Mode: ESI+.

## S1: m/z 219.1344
[132.102:999 C6H14NO2+ (C3H5NO2 lost) | 60.045:964 C2H6NO+ (C7H13NO3 lost) | 86.097:953 C5H12N+ (C4H7NO4 lost) | 173.128:937 C8H17N2O2+ (CH2O2 lost) | 219.135:233 C9H19N2O4+ (precursor) | 194.943:223 | 201.123:101 C9H17N2O3+ (H2O lost) | 87.055:93 C3H7N2O+ (C6H12O3 lost) | 72.081:89 C4H10N+ (C5H9NO4 lost) | 172.043:81 | 84.081:79 C5H10N+ (C4H9NO4 lost) | 128.107:70 C7H14NO+ (C2H5NO3 lost) | 174.132:43]
ID: Level 2: Serylleucine | C9H18N2O4 | [M+H]+ | CC(C)CC(NC(=O)C(N)CO)C(=O)O The isomer Ser-Ile (CCC(C)C(NC(=O)C(N)CO)C(=O)O) fits about as well. Belongs to Organic acids and derivatives / Carboxylic acids and derivatives. RT 0.6 min.

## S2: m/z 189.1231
[86.096:999 C5H12N+ (C3H5NO3 lost) | 143.118:815 C7H15N2O+ (CH2O2 lost) | 132.102:575 C6H14NO2+ (C2H3NO lost) | 75.056:243 C2H7N2O+ (C6H10O2 lost) | 87.100:75 | 144.122:65 | 130.025:43 | 133.105:41]
ID: Likely formula C8H16N2O3 ([M+H]+, ion C8H17N2O3+). Likely class: Carboxylic acids and derivatives. RT 0.6 min.
Possible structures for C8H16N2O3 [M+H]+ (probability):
  Gly-Ile, CCC(C)C(NC(=O)CN)C(=O)O: 14%
  Gly-Leu, CC(C)CC(NC(=O)CN)C(=O)O: 7%
  none of these: 79%

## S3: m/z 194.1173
[194.117:999 C11H16NO2+ (precursor) | 135.044:554 C8H7O2+ (C3H9N lost) | 58.066:184 C3H8N+ (C8H8O2 lost) | 89.060:130 | 136.048:54 | 170.973:45 | 141.970:28 | 133.086:25]
ID: Ion formula C11H16NO2+; adduct and structure open. RT 0.6 min.
Possible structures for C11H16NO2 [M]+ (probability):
  (4-carboxyphenyl)methyl-trimethylazanium, C[N+](C)(C)Cc1ccc(C(=O)O)cc1: 15%
  C[N+](C)(C)CC(=O)c1ccc(O)cc1 (in silico): 7%
  none of these: 78%

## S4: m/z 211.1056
[211.105:999 C8H16N2NaO3+ (precursor) | 120.081:613 C8H10N+ (H6NNaO3 lost) | 193.133:310 | 168.077:192 | 70.065:119 C4H8N+ (C4H8NNaO3 lost) | 126.022:98 | 175.121:94 | 199.055:79 | 80.948:79 | 84.081:77 C5H10N+ (C3H6NNaO3 lost) | 138.092:77 C8H12NO+ (H4NNaO2 lost) | 200.918:67 | 150.065:62 | 95.085:62 C7H11+ (CH5N2NaO3 lost) | 147.117:59 | 168.032:56 | 194.063:55 | 133.101:55]
ID: Likely formula C8H16N2O3 ([M+Na]+, ion C8H16N2NaO3+). Likely class: Carboxylic acids and derivatives. This ion alone may not settle the call. RT 0.7 min.

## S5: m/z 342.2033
[342.202:999 C16H28N3O5+ (precursor) | 110.071:460 C5H8N3+ | 296.196:235 C15H26N3O3+ (CH2O2 lost) | 156.077:140 C6H10N3O2+ (C10H18O3 lost) | 86.096:136 C5H12N+ | 95.060:95 C5H7N2+ | 80.948:29 | 70.065:28 C4H8N+ | 298.216:28 | 112.086:26 C5H10N3+ | 95.048:20 | 128.107:20 | 291.765:20]
ID: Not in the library, but it fragments like a known compound (CCCCCCCCC(=O)NC(Cc1c[nH]cn1)C(=O)O) offset by +46.0055 = +CH2O2. So [M+H]+ of C16H27N3O5. Treat the relationship as a lead only. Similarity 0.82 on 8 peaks. RT 0.7 min.

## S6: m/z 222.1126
[222.112:999 C12H16NO3+ (precursor) | 119.049:548 C8H7O+ (C4H9NO2 lost) | 178.123:476 C11H16NO+ (CO2 lost) | 58.066:407 C3H8N+ (C9H8O3 lost) | 90.977:380 | 91.054:183 C7H7+ (C5H9NO3 lost) | 163.039:164 C9H7O3+ (C3H9N lost) | 135.044:112 C8H7O2+ (C4H9NO lost) | 120.052:68 | 179.126:59 | 199.996:58 | 59.073:52 | 176.980:45]
ID: Ion formula C12H16NO3+; adduct and structure open. RT 0.8 min.
Possible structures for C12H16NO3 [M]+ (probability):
  C[N+](C)(C)CC(=O)c1ccc(C(=O)O)cc1 (in silico): 9%
  C[N+](C)(C)C(C(=O)O)C(=O)c1ccccc1 (in silico): 7%
  none of these: 84%

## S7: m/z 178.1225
[178.123:999 C11H16NO+ (precursor) | 119.049:457 C8H7O+ (C3H9N lost) | 58.066:185 C3H8N+ (C8H8O lost) | 91.054:103 C7H7+ (C4H9NO lost) | 120.052:41 | 128.951:36 | 146.961:21]
ID: Ion formula C11H16NO+; adduct and structure open. Likely class: Benzene and substituted derivatives. RT 1.0 min.
Possible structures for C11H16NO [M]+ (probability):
  (3-formylphenyl)methyl-trimethylazanium, C[N+](C)(C)Cc1cccc(C=O)c1: 18%
  (2-formylphenyl)methyl-trimethylazanium, C[N+](C)(C)Cc1ccccc1C=O: 18%
  trimethyl(phenacyl)azanium, C[N+](C)(C)CC(=O)c1ccccc1: 16%
  (4-formylphenyl)methyl-trimethylazanium, C[N+](C)(C)Cc1ccc(C=O)cc1: 4%
  none of these: 44%

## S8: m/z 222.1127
[222.113:999 C12H16NO3+ (precursor) | 120.081:810 C8H10N+ (C4H6O3 lost) | 166.086:579 C9H12NO2+ (C3H4O lost) | 119.049:507 C8H7O+ (C4H9NO2 lost) | 58.066:430 C3H8N+ (C9H8O3 lost) | 178.122:427 C11H16NO+ (CO2 lost) | 90.977:399 | 163.039:178 C9H7O3+ (C3H9N lost) | 177.102:176 | 91.054:128 C7H7+ (C5H9NO3 lost) | 135.044:124 C8H7O2+ (C4H9NO lost) | 86.097:73 C5H12N+ (C7H4O3 lost) | 120.053:60]
ID: Likely formula C12H15NO3 ([M+H]+, ion C12H16NO3+). RT 1.0 min.

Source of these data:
Sample origin: Mus musculus
Acquired on: Q Exactive
Preparation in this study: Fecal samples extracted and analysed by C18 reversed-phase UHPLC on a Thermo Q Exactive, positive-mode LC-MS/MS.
Run details: treatment: control (no sleep disruption); strain: C57BL/6N; latitude and longitude as deposited: 42.06 N, 87.67 W; time: before sleep disruption; method: C18 RP UHPLC, Q Exactive, positive mode; medium: high-fat diet; material: feces
Dataset: ONR MouseStudy
Tags: Sleep Disruption
